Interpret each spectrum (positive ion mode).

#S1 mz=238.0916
73.029   100.0 <C3H5O2+ loss of C5H11NO5>
55.018   82.5 <C3H3O+ loss of C5H13NO6>
87.044   58.3 <C4H7O2+ loss of C4H9NO5>
105.055   47.0 <C4H9O3+ loss of C4H7NO4>
56.021   14.8
98.975   9.3
55.055   8.8
91.038   8.2 <C3H7O3+ loss of C5H9NO4>
161.043   7.6
162.064   6.9
45.034   6.6 <C2H5O+ loss of C6H11NO6>
170.971   6.6
103.053   6.0
157.015   5.8
102.046   5.5
203.940   5.2
130.041   5.0
219.061   3.9
214.988   3.5
89.020   3.3
72.943   3.2
Result: Likely formula C8H12O7 ([M+NH4]+, ion C8H16NO7+). Elutes at 4.9 min.

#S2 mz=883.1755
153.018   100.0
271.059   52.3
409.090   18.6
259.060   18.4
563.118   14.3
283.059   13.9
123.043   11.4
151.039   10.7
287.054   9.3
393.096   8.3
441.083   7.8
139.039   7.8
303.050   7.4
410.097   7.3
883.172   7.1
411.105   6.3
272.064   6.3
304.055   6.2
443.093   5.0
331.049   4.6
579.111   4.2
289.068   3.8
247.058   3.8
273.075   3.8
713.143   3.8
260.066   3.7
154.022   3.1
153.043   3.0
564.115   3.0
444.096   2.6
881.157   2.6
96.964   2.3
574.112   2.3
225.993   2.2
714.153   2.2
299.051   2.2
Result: Unassigned. Elutes at 6.7 min.

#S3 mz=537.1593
375.108   100.0 <C19H19O8+ loss of C6H10O5>
345.059   60.4 <C17H13O8+ loss of C8H16O5>
375.144   12.1 <C20H23O7+ loss of C5H6O6>
136.940   11.3
259.263   9.4
376.106   9.4
279.166   8.6
86.096   7.5
377.106   7.3 <C15H21O11+ loss of C10H8O2>
386.090   7.3
213.036   7.1
342.073   6.9
377.128   6.9
359.089   6.7
360.087   5.6
266.275   4.8
343.076   4.6
380.233   4.4
Result: Composition C25H29O13+; not identified further. Elutes at 9.9 min.
Possible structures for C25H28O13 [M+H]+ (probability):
- Galactobuxin, COc1cc(-c2oc3cc(OC)c(OC)c(O)c3c(=O)c2OC)ccc1OC1OC(CO)C(O)C(O)C1O 0.34
- 5,4'-Dihidroxy-7,8,2',3'-tetramethoxy flavone 5-glucoside, COc1cc(OC2OC(CO)C(O)C(O)C2O)c2c(=O)cc(-c3ccc(O)c(OC)c3OC)oc2c1OC 0.12
- COc1ccc(OC)c(-c2oc3cc(OC)c(OC)c(O)c3c(=O)c2OC2OC(CO)C(O)C(O)C2O)c1 0.05
- not listed 0.49

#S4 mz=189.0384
129.017   100.0 <C5H5O4+ loss of C2H4O2>
57.034   49.8 <C3H5O+ loss of C4H4O5>
55.018   48.1 <C3H3O+ loss of C4H6O5>
110.023   32.4
157.017   29.2
146.082   20.8
101.024   20.3 <C4H5O3+ loss of C3H4O3>
83.013   19.3 <C4H3O2+ loss of C3H6O4>
55.054   18.6 <C4H7+ loss of C3H2O6>
101.057   16.9
115.038   16.7 <C5H7O3+ loss of C2H2O3>
60.083   14.5
123.008   13.3
130.022   13.3
97.029   12.1 <C5H5O2+ loss of C2H4O4>
100.079   11.1
101.079   11.1
67.053   10.4
142.058   10.4
89.055   8.9
142.084   8.9
79.058   8.5
111.007   8.5 <C5H3O3+ loss of C2H6O3>
114.053   8.2
161.080   8.2
73.034   8.0
96.080   8.0
82.065   7.5
54.009   6.8
140.068   6.8
170.113   6.8
56.057   5.8
71.015   5.8
73.020   5.8
129.053   5.3
Result: Composition C7H9O6+; not identified further. Elutes at 2.2 min.
Possible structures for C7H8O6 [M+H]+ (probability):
- methyl 5-hydroxy-3,4-dioxooxane-2-carboxylate, COC(=O)C1OCC(O)C(=O)C1=O 0.20
- 2-(methoxycarbonylmethyl)but-2-enedioic acid, COC(=O)CC(=CC(=O)O)C(=O)O 0.10
- not listed 0.70

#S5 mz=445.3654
165.090   100.0 <C10H13O2+>
69.069   27.4 <C5H9+>
71.085   15.6 <C5H11+>
176.085   14.2
109.100   13.4 <C8H13+>
137.099   10.6
166.096   10.6
203.105   10.2
97.103   10.0
117.068   10.0
163.106   9.4
177.090   9.4 <C11H13O2+>
165.128   9.3
164.022   8.9
165.162   8.7
70.073   8.5
145.100   8.5 <C11H13+>
108.090   8.3
149.134   8.3
231.948   8.1
135.083   7.9
152.082   7.7
178.134   7.7
140.966   7.3
151.072   7.3
117.923   7.1
243.083   7.1
57.072   6.9
81.072   6.7
152.899   6.7
289.244   6.5
175.112   6.3 <C12H15O+>
177.115   6.3
121.065   6.1 <C8H9O+>
178.094   5.9
275.198   5.9
Result: Composition C29H49O3+; not identified further. Elutes at 20.1 min.
Possible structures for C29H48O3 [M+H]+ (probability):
- CC(=O)Oc1c(C)c(C)c2c(c1C)CCC(C)(CCCCCCCCCCCC(C)C)O2 0.08
- CCCCCCCCCCCCCCC1(C)CCc2c(C)c(OC(C)=O)c(C)c(C)c2O1 0.03
- not listed 0.89

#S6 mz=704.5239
184.073   100.0 <C5H15NO4P+>
185.076   15.8
704.519   11.1 <C38H75NO8P+ (precursor)>
223.061   6.4 <C11H11O5+>
85.099   5.0
685.512   5.0
380.952   4.8
68.931   4.7
563.503   4.7 <C36H67O4+ loss of C2H8NO4P>
125.000   4.3 <C2H6O4P+>
335.164   4.0
425.200   3.9
104.106   3.8
133.088   3.5
360.797   3.3
295.990   3.0
420.101   3.0
702.536   2.5
Result: Lipid: PC 30:1 (C38H74NO8P, [M+H]+). Elutes at 22.3 min.

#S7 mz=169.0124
123.007   100.0
95.013   35.8 <C5H3O2+ loss of C2H2O3>
109.029   26.2
81.033   15.8 <C5H5O+ loss of C2O4>
153.018   15.8
79.019   13.8
55.018   11.0 <C3H3O+ loss of C4H2O4>
99.010   10.3
69.034   9.7 <C4H5O+ loss of C3O4>
141.022   9.4
110.025   9.1
169.014   8.3 <C7H5O5+ (precursor)>
127.040   7.9
89.018   7.5
51.023   6.9 <C4H3+ loss of C3H2O5>
95.047   6.9
97.029   6.8 <C5H5O2+ loss of C2O3>
53.039   6.5 <C4H5+ loss of C3O5>
100.944   6.3
51.030   6.2
53.002   5.9 <C3HO+ loss of C4H4O4>
131.972   5.9
68.013   5.7
61.983   5.3
108.015   5.3
124.075   4.8
115.964   4.7
68.997   4.2 <C3HO2+ loss of C4H4O3>
124.012   4.2
50.015   4.1
120.969   4.1
143.034   4.1
72.078   4.0
82.028   4.0
137.038   4.0
99.046   3.7
Result: Composition C7H5O5+; not identified further. Elutes at 2.2 min.

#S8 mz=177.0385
95.013   100.0 <C5H3O2+ loss of CH6O4>
85.028   82.1 <C4H5O2+ loss of C2H4O4>
57.034   71.0 <C3H5O+ loss of C3H4O5>
129.018   34.9 <C5H5O4+ loss of CH4O2>
73.028   30.9 <C3H5O2+ loss of C3H4O4>
69.033   18.3 <C4H5O+ loss of C2H4O5>
55.019   16.5 <C3H3O+ loss of C3H6O5>
44.996   12.8 <CHO2+ loss of C5H8O4>
113.022   12.6 <C5H5O3+ loss of CH2O2 + H2O>
97.029   12.5
111.008   11.7 <C5H3O3+ loss of CH6O3>
115.002   10.0
118.028   9.3
95.033   9.2
110.010   9.1
83.013   8.5 <C4H3O2+ loss of C2H6O4>
71.014   8.1 <C3H3O2+ loss of C3H6O4>
45.032   7.6 <C2H5O+ loss of C4H4O5>
100.015   7.6
86.038   7.4
141.018   7.4 <C6H5O4+ loss of 2 H2O>
67.022   7.3
96.012   7.0
61.028   5.8
61.085   5.8
158.013   5.1
112.999   4.9
59.013   4.8 <C2H3O2+ loss of C4H6O4>
85.996   4.8
86.955   4.8
112.933   4.8
145.047   4.8
114.053   4.7
136.052   4.3
81.046   4.1
142.025   4.0
Result: [M+H]+ of C6H8O6. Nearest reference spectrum Ascorbic acid, O=C1OC(C(O)CO)C(O)=C1O; the fit is partial, so an isomer is as likely. Could also be OCC(O)c1oc(O)c(O)c1O. Elutes at 1.8 min.

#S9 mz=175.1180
70.065   100.0 <C4H8N+ loss of C2H7N3O2>
60.056   38.7
116.070   20.1 <C5H10NO2+ loss of CH5N3>
95.013   15.0
112.088   11.0
67.017   9.0
85.028   8.1
71.068   7.0
129.019   6.3
130.098   5.9 <C5H12N3O+ loss of CH3NO>
84.044   5.8
98.030   5.8
117.076   5.8
57.033   5.5
48.043   5.4
114.054   5.3
110.976   5.2
128.075   5.2
157.035   5.2
68.050   5.0
111.002   5.0
69.034   4.9
72.083   4.8
61.030   4.3
70.038   4.3
158.096   4.2
159.087   4.0
69.999   3.5
131.100   3.2
139.021   3.1
111.939   2.3
Result: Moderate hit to Arginine, N=C(N)NCCCC(N)C(=O)O; C6H14N4O2 as [M+H]+. The formula is firmer than the structure. Elutes at 1.4 min.

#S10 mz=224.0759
143.034   100.0 <C6H7O4+ loss of CH7NO3>
68.997   30.2 <C3HO2+ loss of C4H13NO5>
129.019   24.0 <C5H5O4+ loss of C2H9NO3>
131.065   12.0
55.053   11.4
101.023   11.4 <C4H5O3+ loss of C3H9NO4>
157.014   10.6
144.038   10.0
139.021   9.2
112.991   9.0
161.044   8.4 <C6H9O5+ loss of CH5NO2>
119.035   7.9 <C4H7O4+ loss of C3H7NO3>
158.017   7.7
84.082   7.5
55.017   7.3 <C3H3O+ loss of C4H11NO6>
156.885   7.3
121.066   7.1
72.943   6.9
144.059   6.9
86.955   6.5
171.027   6.5 <C7H7O5+ loss of 2 H2O + NH3>
139.003   5.9
57.033   5.7 <C3H5O+ loss of C4H9NO6>
207.031   4.9
190.890   4.5
101.117   4.3
197.976   3.9
Result: Composition C7H14NO7+; not identified further. Likely class: Carboxylic acids and derivatives. Elutes at 2.9 min.
Possible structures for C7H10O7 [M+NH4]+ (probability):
- 3-Hydroxy-3-(methoxycarbonyl)pentanedioic acid, COC(=O)C(O)(CC(=O)O)CC(=O)O 0.15
- not listed 0.85

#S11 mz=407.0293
97.028   100.0 <C5H5O2+>
137.019   51.4 <C8H3F2+>
101.008   49.6
109.011   37.7
145.034   32.0
167.053   29.6
98.033   27.0
127.023   26.8
189.022   23.9
128.029   20.0
179.019   19.0
195.050   18.4
129.970   17.7
171.058   17.1
345.035   17.1 <C18H8F3O4+ loss of H2N2S>
62.063   16.9
240.044   16.9
138.020   16.6
157.069   16.6
233.011   15.8
84.045   15.1 <C4H6NO+>
113.034   14.8 <C4H5N2O2+>
99.028   14.6
69.000   14.3
110.011   13.8
186.065   13.5
185.031   13.0 <C8H4F3N2+>
371.012   12.7
205.074   12.5
212.945   12.5 <C5F3O4S+ loss of C13H10N2>
303.040   12.5
135.030   12.2
221.025   12.2
237.028   12.2
257.038   12.2
258.051   12.2
Result: C18H10F3N2O4S+ fits the precursor and fragments; [M+H]+ of C18H9F3N2O4S. Structure not assigned. Elutes at 2.1 min.

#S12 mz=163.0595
55.018   100.0 <C3H3O+ loss of C3H8O4>
48.044   47.6
61.029   27.0 <C2H5O2+ loss of C4H6O3>
45.033   22.9 <C2H5O+ loss of C4H6O4>
69.034   19.7 <C4H5O+ loss of C2H6O4>
63.034   18.1
101.023   16.5 <C4H5O3+ loss of C2H6O2>
76.026   16.0
97.028   15.3 <C5H5O2+ loss of CH6O3>
58.032   13.3
111.033   13.3
115.036   11.4
59.903   10.8
61.042   10.8
57.034   10.5 <C3H5O+ loss of C3H6O4>
88.039   10.3
46.029   10.1
85.031   10.1
126.025   8.5
84.043   7.6
53.039   6.9 <C4H5+ loss of C2H6O5>
71.014   6.6
96.045   5.5
116.070   5.5
71.027   5.3
Result: Composition C6H11O5+; not identified further. Elutes at 1.3 min.

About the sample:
Organism or sample type: Nepenthes x ventrata
Acquired on: Bruker Daltonics maXis series
Run details: material: pitcher tissue; time: 72 h; treatment: fed Drosophila melanogaster; method: concentrated injection, positive mode; extract: polar (methanol buffer)
Title: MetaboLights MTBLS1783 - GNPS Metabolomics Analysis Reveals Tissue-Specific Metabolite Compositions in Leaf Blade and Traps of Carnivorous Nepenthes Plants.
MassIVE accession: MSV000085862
